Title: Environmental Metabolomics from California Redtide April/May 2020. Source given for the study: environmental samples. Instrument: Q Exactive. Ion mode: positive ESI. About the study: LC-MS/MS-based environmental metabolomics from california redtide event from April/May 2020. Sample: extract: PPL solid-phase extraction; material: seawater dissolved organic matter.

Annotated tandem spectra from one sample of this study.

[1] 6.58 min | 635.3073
86.0970 7 C5H12N+
89.0603 4
94.0656 3
120.0811 4
122.0602 9 C7H8NO+
138.0914 14 C8H12NO+
148.0755 3
226.1100 12 C14H14N2O+•
227.1183 4 C14H15N2O+
239.1180 14 C15H15N2O+
253.1338 3
272.1156 4
281.1283 5 C17H17N2O2+
285.1234 13 C16H17N2O3+
297.1232 5 C17H17N2O3+
299.1383 3
312.1466 4
313.1546 85 C18H21N2O3+
314.1622 9
315.1339 38 C17H19N2O4+
325.1183 11 C18H17N2O4+
339.1332 6
357.1445 100 C19H21N2O5+
358.1522 7
359.1601 25 C19H23N2O5+
573.3118 3
585.2726 4 C33H37N4O6+ loss of CH6O2
617.2916 4
Likely formula C34H42N4O8 ([M+H]+, ion C34H43N4O8+). Confidence 0.94.

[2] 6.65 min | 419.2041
81.0329 2 C5H5O+
81.0693 2 C6H9+
87.0256 2
91.0535 2 C7H7+
93.0691 1 C7H9+
95.0847 4 C7H11+
105.0688 1
107.0845 2
109.0638 2
113.0586 3
113.0950 1
119.0858 2 C9H11+
121.0999 1
129.0370 3
131.0857 2 C10H11+
133.1012 2
135.0807 1 C9H11O+
161.0630 3
163.1118 1 C11H15O+
181.0824 1
325.2014 2 C18H29O5+ loss of C3H3NaO2
339.1932 7 C20H28NaO3+ loss of CH4O4
348.2257 2
357.2036 24 C20H30NaO4+ loss of CH2O3
366.2362 1
375.2143 19 C20H32NaO5+ loss of CO2
401.1944 5 C21H30NaO6+ loss of H2O
419.2049 100 C21H32NaO7+ (precursor)
Likely formula C21H32O7 ([M+Na]+, ion C21H32NaO7+). Confidence 0.99.

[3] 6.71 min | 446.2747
95.0495 19 C6H7O+
109.1014 17 C8H13+
115.0755 20 C6H11O2+
125.0598 14 C7H9O2+
143.0702 38 C7H11O3+
149.0597 19 C9H9O2+
163.0753 9 C10H11O2+
163.1116 38 C11H15O+
181.1222 95 C11H17O2+
191.0701 23 C11H11O3+
217.1222 10 C14H17O2+
219.0651 11 C12H11O4+
245.1170 16 C15H17O3+
269.1533 11
273.1118 23
273.1844 13
283.1690 16 C19H23O2+
287.1634 18
301.1794 37 C19H25O3+
311.1639 19
319.1900 47 C19H27O4+
329.1744 77 C20H25O4+
333.2055 10 C20H29O4+
343.1901 8 C21H27O4+
347.1850 49 C20H27O5+ loss of C2H13NO3
351.2164 35 C20H31O5+ loss of C2H9NO3
361.2007 100 C21H29O5+ loss of CH11NO3
379.2112 34 C21H31O6+ loss of CH9NO2
Likely formula C22H36O8 ([M+NH4]+, ion C22H40NO8+). Confidence 0.93.

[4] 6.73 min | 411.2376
95.0496 25 C6H7O+
109.1015 22 C8H13+
115.0756 27 C6H11O2+
125.0599 19 C7H9O2+
133.1012 11
135.1169 12 C10H15+
143.0703 38 C7H11O3+
147.1168 11 C11H15+
149.0597 27 C9H9O2+
163.0753 13 C10H11O2+
163.1116 45 C11H15O+
181.1222 100 C11H17O2+
191.0702 30 C11H11O3+
217.1221 12 C14H17O2+
219.0651 11 C12H11O4+
245.1171 19
269.1532 12
273.1120 25
273.1845 13 C18H25O2+
283.1690 17 C19H23O2+
287.1635 22
301.1795 38 C19H25O3+
311.1639 17 C20H23O3+
319.1902 42 C19H27O4+ loss of C3H8O3
329.1746 62 C20H25O4+ loss of C2H10O3
347.1852 31 C20H27O5+ loss of C2H8O2
351.2165 20 C20H31O5+ loss of C2H4O2
361.2009 40 C21H29O5+ loss of CH6O2
Likely formula C22H34O7 ([M+H]+, ion C22H35O7+). Confidence 0.91.

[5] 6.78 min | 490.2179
86.0970 7 C5H12N+
96.0449 31 C5H6NO+
120.0811 9 C8H10N+
152.0705 13 C8H10NO2+
184.0966 7 C9H14NO3+
190.0733 16 C10H10N2O2+•
191.0819 11 C10H11N2O2+
202.0863 13 C12H12NO2+
208.1333 28 C12H18NO2+
212.0918 43 C10H14NO4+
219.1131 100 C12H15N2O2+
228.1230 8 C11H18NO4+
229.0975 34 C13H13N2O2+
230.0815 9 C13H12NO3+
244.1180 13 C11H18NO5+
247.1082 23 C13H15N2O3+
261.1244 13 C14H17N2O3+
293.1501 16 C15H21N2O4+
295.1656 18 C15H23N2O4+
321.1457 35 C16H21N2O5+
339.1555 48 C16H23N2O6+
373.1374 7
416.1815 8 C21H26N3O6+ loss of C3H6O2
428.2183 21 C23H30N3O5+ loss of CH2O3
454.1975 31 C24H28N3O6+ loss of 2 H2O
455.1816 15 C24H27N2O7+ loss of H2O + NH3
472.2078 31 C24H30N3O7+ loss of H2O
490.2190 16 C24H32N3O8+ (precursor)
Likely formula C24H31N3O8 ([M+H]+, ion C24H32N3O8+). Confidence 0.85.

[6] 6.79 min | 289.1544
81.0705 10 C6H9+
85.0654 100 C5H9O+
93.0703 10 C7H9+
95.0860 11 C7H11+
105.0702 8 C8H9+
107.0859 7 C8H11+
109.1015 9 C8H13+
119.0857 10 C9H11+
121.1013 5
123.0806 5
133.1013 6
137.0960 5 C9H13O+
161.1324 15 C12H17+
165.0910 5 C10H13O2+
175.1480 9 C13H19+
203.1428 7 C14H19O+ loss of C2H2N2O2
212.1069 6 C14H14NO+ loss of C2H7NO2
214.1096 19 C13H14N2O+•
221.1534 8 C14H21O2+ loss of C2N2O
228.0890 8
229.1337 89 C14H17N2O+ loss of C2H4O2
239.1639 6
242.1048 33 C14H14N2O2+•
253.1798 11
257.1284 97 C15H17N2O2+ loss of CH4O
271.1921 7
272.1278 8 C16H18NO3+ loss of NH3
289.1511 32
Likely formula C16H20N2O3 ([M+H]+, ion C16H21N2O3+). Confidence 0.84.

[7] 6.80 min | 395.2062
83.0862 11 C6H11+
93.0704 8 C7H9+
95.0861 7 C7H11+
105.0702 7 C8H9+
107.0859 11 C8H11+
111.0808 7 C7H11O+
119.0857 8 C9H11+
123.0806 9
149.0598 10 C9H9O2+
149.0961 8 C10H13O+
191.0703 36 C11H11O3+
217.1220 7 C14H17O2+
219.1013 10 C13H15O3+
233.1174 10 C14H17O3+
243.1377 7 C16H19O2+
245.1167 11 C15H17O3+
257.1535 7 C17H21O2+
259.1328 13 C16H19O3+
261.1122 11 C15H17O4+
261.1484 20 C16H21O3+
285.1483 15 C18H21O3+
287.1280 23
303.1589 100 C18H23O4+ loss of C3H8O3
327.1583 9
345.1696 96 C20H25O5+ loss of CH6O2
363.1802 11 C20H27O6+ loss of CH4O
377.1966 13 C21H29O6+ loss of H2O
395.2087 21 C21H31O7+ (precursor)
Likely formula C21H30O7 ([M+H]+, ion C21H31O7+). Confidence 0.92.

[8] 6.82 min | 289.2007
81.0704 6 C6H9+
85.0653 100 C5H9O+
93.0703 5 C7H9+
95.0859 6 C7H11+
99.0808 3
105.0702 4
107.0858 3
109.1014 4
119.0857 5 C9H11+
121.1013 2
125.0962 3
129.0547 3
133.1011 2
137.0960 2
143.0702 4 C7H11O3+
161.1324 12 C12H17+
165.0909 3
175.1480 5 C13H19+
179.1429 2
187.1327 3
203.1429 6 C14H19O+ loss of CH10O4
221.1534 5 C14H21O2+ loss of CH8O3
229.1338 7
239.1639 4 C14H23O3+ loss of CH6O2
242.1046 3
253.1796 11 C15H25O3+ loss of 2 H2O
257.1283 8
271.1904 8 C15H27O4+ loss of H2O
Likely formula C15H28O5 ([M+H]+, ion C15H29O5+). Confidence 0.86.

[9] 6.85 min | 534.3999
81.0705 15 C6H9+
92.0711 100 C3H10NO2+
93.0704 10 C7H9+
95.0860 20 C7H11+
97.0654 5 C6H9O+
105.0702 6 C8H9+
107.0859 16 C8H11+
109.0652 4 C7H9O+
109.1016 16 C8H13+
116.0709 9 C5H10NO2+
119.0858 11 C9H11+
121.1014 14
123.1171 9 C9H15+
133.1013 9
135.1170 9 C10H15+
145.1012 7 C11H13+
147.1168 8 C11H15+
149.1325 7 C11H17+
159.1168 6 C12H15+
161.1326 6 C12H17+
163.1481 6 C12H19+
173.1324 4 C13H17+
371.2947 8 C25H39O2+
389.3048 6 C25H41O3+
444.3472 20 C28H46NO3+ loss of H10O5
462.3578 73 C28H48NO4+ loss of H8O4
480.3687 46 C28H50NO5+ loss of 3 H2O
498.3789 12 C28H52NO6+ loss of 2 H2O
Likely formula C28H55NO8 ([M+H]+, ion C28H56NO8+). Confidence 0.95.

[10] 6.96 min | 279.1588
93.0704 12 C7H9+
95.0860 12 C7H11+
105.0702 12 C8H9+
109.0288 31 C6H5O2+
109.0651 12 C7H9O+
113.0600 15 C6H9O2+
119.0857 13 C9H11+
121.1013 13
123.0807 16
135.0804 13 C9H11O+
137.0597 10 C8H9O2+
141.0546 21 C7H9O3+
149.0960 13 C10H13O+
151.0754 11 C9H11O2+
159.0804 12 C11H11O+
159.1168 12 C12H15+
163.0753 13 C10H11O2+
165.0910 11 C10H13O2+
173.1324 11 C13H17+
179.0702 89 C10H11O3+
187.1116 11 C13H15O+ loss of C3H8O3
191.1065 19 C12H15O2+ loss of C4H8O2
201.1272 20 C14H17O+ loss of C2H6O3
219.1375 14 C14H19O2+ loss of C2H4O2
229.1222 27 C15H17O2+ loss of CH6O2
247.1326 37 C15H19O3+ loss of CH4O
261.1476 25
279.1579 100 C16H23O4+ (precursor)
The ion is C16H23O4+. Confidence 1.00.

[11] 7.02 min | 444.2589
95.0496 10 C6H7O+
109.0651 6 C7H9O+
109.1015 14 C8H13+
115.0757 15 C6H11O2+
123.0807 6
125.0962 6 C8H13O+
143.0703 21 C7H11O3+
165.0548 6 C9H9O3+
167.0704 8 C9H11O3+
201.0907 5 C13H13O2+
207.0651 11 C11H11O4+
233.1168 9 C14H17O3+
243.1015 8 C15H15O3+
245.0808 5
257.1181 6
259.1326 7
261.1122 7
285.1484 7
289.1075 11
299.1642 10 C19H23O3+
303.1590 12
309.1480 6
317.1749 7 C19H25O4+
327.1589 100 C20H23O4+
345.1694 63 C20H25O5+ loss of C2H13NO3
359.1855 31 C21H27O5+ loss of CH11NO3
377.1972 23 C21H29O6+ loss of CH9NO2
409.2256 19
Likely formula C22H34O8 ([M+NH4]+, ion C22H38NO8+). Confidence 0.97.

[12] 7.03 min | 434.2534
91.0547 78 C7H7+
93.0703 21 C7H9+
105.0702 21 C8H9+
107.0859 62 C8H11+
117.0700 18 C9H9+
119.0857 26 C9H11+
120.0810 24 C8H10N+
129.0700 18 C10H9+
131.0856 30 C10H11+
133.1013 43
135.0806 32 C9H11O+
143.0856 16 C11H11+
146.0963 18 C10H12N+
147.1168 22 C11H15+
148.1119 17 C10H14N+
150.0913 28 C9H12NO+
157.1015 16 C12H13+
161.0961 22 C11H13O+
175.1116 21 C12H15O+
179.1066 34 C11H15O2+
206.1174 18 C12H16NO2+
249.1637 21
308.2007 23 C21H26NO+
309.1851 16 C21H25O2+
340.2269 72 C22H30NO2+ loss of C2H6O4
358.2377 45 C22H32NO3+ loss of C2H4O3
416.2436 73 C24H34NO5+ loss of H2O
434.2550 100 C24H36NO6+ (precursor)
The ion is C24H36NO6+. Confidence 0.99.

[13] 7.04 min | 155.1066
81.0705 7 C6H9+ loss of C3H6O2
95.0496 4
95.0860 10 C7H11+ loss of C2H4O2
109.1014 100 C8H13+ loss of CH2O2
113.0599 5 C6H9O2+ loss of C3H6
127.1118 5 C8H15O+ loss of CO
137.0961 13 C9H13O+ loss of H2O
155.1066 20 C9H15O2+ (precursor)
The ion is C9H15O2+. Confidence 1.00.

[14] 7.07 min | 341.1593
81.0705 19 C6H9+
95.0860 23 C7H11+
97.0652 26 C6H9O+
99.0445 25 C5H7O2+
107.0859 20 C8H11+
109.0651 25 C7H9O+
119.0857 18 C9H11+
121.1014 20
123.0806 73
137.0960 18 C9H13O+
139.0753 18 C8H11O2+
157.1011 18 C12H13+
159.1168 24 C12H15+
163.1117 31 C11H15O+
185.0957 21 C13H13O+
187.1116 22 C13H15O+
189.0910 22 C12H13O2+
203.1067 33 C13H15O2+
205.1222 30 C13H17O2+
213.0910 40 C14H13O2+
231.1015 79 C14H15O3+
241.0857 44 C15H13O3+
245.1167 20 C15H17O3+ loss of C2H8O4
259.0964 100 C15H15O4+ loss of C2H10O3
273.1121 21 C16H17O4+ loss of CH8O3
277.1065 30 C15H17O5+ loss of C2H8O2
291.1229 40 C16H19O5+ loss of CH6O2
295.1175 65 C15H19O6+ loss of C2H6O
Likely formula C17H24O7 ([M+H]+, ion C17H25O7+). Confidence 0.94.

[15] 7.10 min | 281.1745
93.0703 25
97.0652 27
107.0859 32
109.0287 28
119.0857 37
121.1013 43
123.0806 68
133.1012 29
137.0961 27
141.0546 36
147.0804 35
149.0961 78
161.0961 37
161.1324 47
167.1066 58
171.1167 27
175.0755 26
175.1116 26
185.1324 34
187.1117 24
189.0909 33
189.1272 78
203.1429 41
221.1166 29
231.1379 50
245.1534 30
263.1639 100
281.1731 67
No confident match or formula.

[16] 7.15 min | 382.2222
119.0857 19 C9H11+
137.0960 18 C9H13O+
149.0597 42 C9H9O2+
163.1116 18 C11H15O+
181.1222 41 C11H17O2+
182.0494 42
191.0701 31 C11H11O3+
194.0492 18
203.1067 27 C13H15O2+
221.1168 32 C13H17O3+
223.1480 17 C17H19+
227.1067 31
245.1167 18
250.1120 71
255.1011 20
265.1587 25 C19H21O+
269.1534 20 C18H21O2+
273.1118 64
281.1380 33 C15H21O5+
283.1689 20 C19H23O2+ loss of CH9NO4
287.1638 16 C18H23O3+ loss of C2H9NO3
291.1225 20
293.1533 48 C20H21O2+ loss of H11NO4
309.1328 20 C16H21O6+ loss of C4H11N
311.1638 100 C20H23O3+ loss of H9NO3
329.1741 53
347.1851 89 C20H27O5+ loss of H2O + NH3
365.1965 61 C20H29O6+ loss of NH3
Likely formula C20H28O6 ([M+NH4]+, ion C20H32NO6+). Confidence 0.99.

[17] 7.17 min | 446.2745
115.0756 19 C6H11O2+
121.1013 11
139.1117 14 C9H15O+
143.0703 32 C7H11O3+
149.0597 17 C9H9O2+
163.0753 17 C10H11O2+
163.1117 26 C11H15O+
181.1222 45 C11H17O2+
191.0703 18 C11H11O3+
195.1015 58 C11H15O3+
223.0959 10 C12H15O4+
245.1168 12 C15H17O3+
269.1537 10
273.1118 17
273.1842 10
283.1693 14 C19H23O2+
287.1637 17
301.1795 40 C19H25O3+
311.1638 28
319.1899 28 C19H27O4+
329.1746 81 C20H25O4+
333.2058 25 C20H29O4+
343.1904 10 C21H27O4+
347.1850 31 C20H27O5+ loss of C2H13NO3
351.2166 28 C20H31O5+ loss of C2H9NO3
361.2008 100 C21H29O5+ loss of CH11NO3
379.2119 32 C21H31O6+ loss of CH9NO2
410.2650 16
Likely formula C22H36O8 ([M+NH4]+, ion C22H40NO8+). Confidence 0.92.

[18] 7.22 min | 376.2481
81.0705 6 C6H9+
91.0547 27 C7H7+
93.0704 7 C7H9+
95.0860 6 C7H11+
105.0703 17 C8H9+
107.0859 24 C8H11+
109.0651 5 C7H9O+
109.1015 6 C8H13+
117.0701 5 C9H9+
119.0857 9 C9H11+
120.0810 13 C8H10N+
123.0807 6
129.0700 6 C10H9+
131.0856 9 C10H11+
133.0649 9 C9H9O+
133.1012 16
135.0805 9 C9H11O+
146.0961 5 C10H12N+
147.1167 7 C11H15+
150.0913 14 C9H12NO+
161.0961 8 C11H13O+
170.0960 6 C12H12N+
175.1116 7 C12H15O+
179.1066 11 C11H15O2+
308.2007 10 C21H26NO+ loss of CH8O3
340.2270 35 C22H30NO2+ loss of 2 H2O
358.2378 45 C22H32NO3+ loss of H2O
376.2484 100 C22H34NO4+ (precursor)
Likely formula C22H33NO4 ([M+H]+, ion C22H34NO4+). Confidence 0.82.

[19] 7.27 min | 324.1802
91.0547 2
93.0703 3
94.0656 19 C6H8N+
99.0445 2
101.0601 2
111.0807 4
121.0650 2
122.0602 100 C7H8NO+
129.0911 4
135.0804 4
136.0757 15 C8H10NO+
139.0753 2
143.1066 8 C8H15O2+
153.0909 3
162.0911 6 C10H12NO+
164.0705 10 C9H10NO2+
185.1172 2
190.0861 24 C11H12NO2+
190.1216 2
218.1174 3
232.1330 17 C14H18NO2+ loss of C3H8O3
247.1328 2
256.1332 3
274.1436 12 C16H20NO3+ loss of CH6O2
292.1541 31 C16H22NO4+ loss of CH4O
307.1535 2
The ion is C17H26NO5+. Confidence 0.99.

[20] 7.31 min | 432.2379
89.0602 19
91.0547 38 C7H7+
105.0702 19 C8H9+
107.0859 21 C8H11+
109.0651 11 C7H9O+
117.0700 8 C9H9+
119.0857 8 C9H11+
120.0810 11 C8H10N+
121.1013 8
129.0700 9 C10H9+
131.0856 13 C10H11+
133.0649 25 C9H9O+
133.0860 11
135.0804 10 C9H11O+
145.1011 13 C11H13+
149.0960 11 C10H13O+
150.0912 16 C9H12NO+
158.0963 15 C11H12N+
170.0963 16 C12H12N+
172.1121 16 C12H14N+
173.0959 8 C12H13O+
176.1069 56 C11H14NO+
202.1226 11 C13H16NO+
324.1959 11 C21H26NO2+
342.2062 21 C21H28NO3+ loss of C3H6O3
400.2118 100 C23H30NO5+ loss of CH4O
414.2279 20 C24H32NO5+ loss of H2O
432.2385 98 C24H34NO6+ (precursor)
Likely formula C24H33NO6 ([M+H]+, ion C24H34NO6+). Confidence 0.75.
